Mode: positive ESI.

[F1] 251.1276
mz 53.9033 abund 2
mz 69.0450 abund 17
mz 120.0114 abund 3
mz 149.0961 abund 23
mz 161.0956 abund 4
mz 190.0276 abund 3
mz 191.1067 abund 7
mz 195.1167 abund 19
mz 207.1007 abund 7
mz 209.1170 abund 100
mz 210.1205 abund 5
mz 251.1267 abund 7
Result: The ion is C14H19O4+. Estimated probability 0.98. RT 4.4 min.
Fragment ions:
m/z 149.0961 C10H13O+ (C4H6O3 lost)
m/z 161.0956 C11H13O+ (C3H6O3 lost)
m/z 191.1067 C12H15O2+ (C2H4O2 lost)
m/z 207.1007 C12H15O3+ (C2H4O lost)
m/z 209.1170 C12H17O3+ (C2H2O lost)
m/z 251.1267 precursor
Structure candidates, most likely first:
11% CC(=O)OC(C)=C1COC2(C)C=C(C)C(=O)CC12 as [M+H]+
8% CCCCCc1oc(CCC(=O)O)c(C(=O)O)c1C as [M+H-H2O]+
5% CC(=O)Oc1c(C)c(C)c2c(c1C)CCC(O)O2 as [M+H]+
76% not listed

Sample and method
Source: Rattus norvegicus
Instrument: Q Exactive
Preparation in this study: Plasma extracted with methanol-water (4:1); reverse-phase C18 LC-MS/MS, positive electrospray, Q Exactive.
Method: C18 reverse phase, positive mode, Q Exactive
Light cycle: normal light-dark
Latitude and longitude as deposited: 40.10 N, 102.50 W
Extract: methanol-water (4:1)
Time: day 60
Material: blood plasma
Treatment: prebiotic diet
Strain: Sprague-Dawley
Data set: ONR Primary - Rat - plasma
